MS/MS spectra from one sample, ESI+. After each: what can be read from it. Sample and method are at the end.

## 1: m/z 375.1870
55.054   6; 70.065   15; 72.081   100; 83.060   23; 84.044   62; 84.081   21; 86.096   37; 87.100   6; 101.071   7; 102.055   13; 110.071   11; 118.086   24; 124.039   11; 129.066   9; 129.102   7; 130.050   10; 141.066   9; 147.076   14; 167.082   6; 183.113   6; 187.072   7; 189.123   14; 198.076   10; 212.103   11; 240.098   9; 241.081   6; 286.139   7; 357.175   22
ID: Ion C15H27N4O7+, likely [M+H]+ of C15H26N4O7; structure open. Retention time: 72 s.
Peak formulas, by exact mass: m/z 55.054 C4H7+ | m/z 70.065 C4H8N+ | m/z 72.081 C4H10N+ | m/z 83.060 C4H7N2+ | m/z 84.044 C4H6NO+ | m/z 84.081 C5H10N+ | m/z 86.096 C5H12N+ | m/z 101.071 C4H9N2O+ | m/z 102.055 C4H8NO2+ | m/z 110.071 C5H8N3+ | m/z 118.086 C5H12NO2+ | m/z 124.039 C6H6NO2+ | m/z 129.066 C5H9N2O2+ | m/z 129.102 C6H13N2O+ | m/z 130.050 C5H8NO3+ | m/z 141.066 C6H9N2O2+ | m/z 147.076 C5H11N2O3+ | m/z 167.082 C8H11N2O2+ | m/z 183.113 C9H15N2O2+ | m/z 187.072 C7H11N2O4+ | m/z 189.123 C8H17N2O3+ | m/z 198.076 C9H12NO4+ | m/z 212.103 C9H14N3O3+ | m/z 240.098 C10H14N3O4+ | m/z 241.081 C10H13N2O5+ | m/z 286.139 C12H20N3O5+ (loss of C3H7NO2)
Structure candidates for C15H26N4O7 [M+H]+, most likely first: 44% Gln-Glu-Val, CC(C)C(NC(=O)C(CCC(=O)O)NC(=O)C(N)CCC(N)=O)C(=O)O | 7% Glu-Gln-Val, CC(C)C(NC(=O)C(CCC(N)=O)NC(=O)C(N)CCC(=O)O)C(=O)O | 5% Glu-Val-Gln, CC(C)C(NC(=O)C(N)CCC(=O)O)C(=O)NC(CCC(N)=O)C(=O)O | 44% none of these

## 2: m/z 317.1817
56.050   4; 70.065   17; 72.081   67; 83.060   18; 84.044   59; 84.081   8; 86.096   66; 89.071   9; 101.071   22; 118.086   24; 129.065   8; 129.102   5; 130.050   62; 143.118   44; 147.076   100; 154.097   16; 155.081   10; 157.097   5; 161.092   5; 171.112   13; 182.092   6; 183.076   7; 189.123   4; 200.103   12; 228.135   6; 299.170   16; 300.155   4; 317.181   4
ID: Ion C13H25N4O5+, likely [M+H]+ of C13H24N4O5; structure open. Retention time: 71 s.
Peak formulas, by exact mass: m/z 70.065 C4H8N+ | m/z 72.081 C4H10N+ | m/z 83.060 C4H7N2+ | m/z 84.044 C4H6NO+ | m/z 84.081 C5H10N+ | m/z 86.096 C5H12N+ | m/z 89.071 C3H9N2O+ | m/z 101.071 C4H9N2O+ | m/z 118.086 C5H12NO2+ | m/z 129.065 C5H9N2O2+ | m/z 129.102 C6H13N2O+ | m/z 130.050 C5H8NO3+ | m/z 143.118 C7H15N2O+ | m/z 147.076 C5H11N2O3+ | m/z 154.097 C7H12N3O+ | m/z 155.081 C7H11N2O2+ | m/z 157.097 C7H13N2O2+ | m/z 161.092 C6H13N2O3+ | m/z 171.112 C8H15N2O2+ | m/z 182.092 C8H12N3O2+ | m/z 183.076 C8H11N2O3+ | m/z 189.123 C8H17N2O3+ | m/z 200.103 C8H14N3O3+ | m/z 228.135 C10H18N3O3+ (loss of C3H7NO2) | m/z 299.170 C13H23N4O4+ (loss of H2O) | m/z 317.181 C13H25N4O5+ (precursor)
Structure candidates for C13H24N4O5 [M+H]+, most likely first: 16% Gly-Leu-Gln, CC(C)CC(NC(=O)CN)C(=O)NC(CCC(N)=O)C(=O)O | 12% Gly-Ile-Gln, CCC(C)C(NC(=O)CN)C(=O)NC(CCC(N)=O)C(=O)O | 72% none of these

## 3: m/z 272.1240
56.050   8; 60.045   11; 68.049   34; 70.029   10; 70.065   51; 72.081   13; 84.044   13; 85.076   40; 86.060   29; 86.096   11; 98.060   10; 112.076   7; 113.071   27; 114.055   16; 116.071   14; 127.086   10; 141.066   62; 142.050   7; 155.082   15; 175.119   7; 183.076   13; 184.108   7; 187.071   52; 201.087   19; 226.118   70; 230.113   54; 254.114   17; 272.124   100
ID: Ion formula C11H18N3O5+; adduct and structure open. Retention time: 71 s.
Peak formulas, by exact mass: m/z 56.050 C3H6N+ | m/z 60.045 C2H6NO+ | m/z 68.049 C4H6N+ | m/z 70.029 C3H4NO+ | m/z 70.065 C4H8N+ | m/z 72.081 C4H10N+ | m/z 84.044 C4H6NO+ | m/z 85.076 C4H9N2+ | m/z 86.060 C4H8NO+ | m/z 86.096 C5H12N+ | m/z 98.060 C5H8NO+ | m/z 112.076 C6H10NO+ | m/z 113.071 C5H9N2O+ | m/z 114.055 C5H8NO2+ | m/z 116.071 C5H10NO2+ | m/z 127.086 C6H11N2O+ | m/z 141.066 C6H9N2O2+ | m/z 142.050 C6H8NO3+ | m/z 155.082 C7H11N2O2+ | m/z 183.076 C8H11N2O3+ (loss of C3H7NO2) | m/z 184.108 C8H14N3O2+ (loss of C3H4O3) | m/z 187.071 C7H11N2O4+ (loss of C4H7NO) | m/z 201.087 C8H13N2O4+ (loss of C3H5NO) | m/z 226.118 C10H16N3O3+ (loss of CH2O2) | m/z 230.113 C9H16N3O4+ (loss of C2H2O) | m/z 254.114 C11H16N3O4+ (loss of H2O) | m/z 272.124 C11H18N3O5+ (precursor)

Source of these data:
Source: Mus musculus
Instrument: Q Exactive
Preparation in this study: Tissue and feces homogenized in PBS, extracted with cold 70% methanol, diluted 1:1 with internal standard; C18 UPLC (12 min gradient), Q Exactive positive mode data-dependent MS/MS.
This injection: extract: 70% methanol; material: cecum
Data set: BAAT knockout mouse metabolome
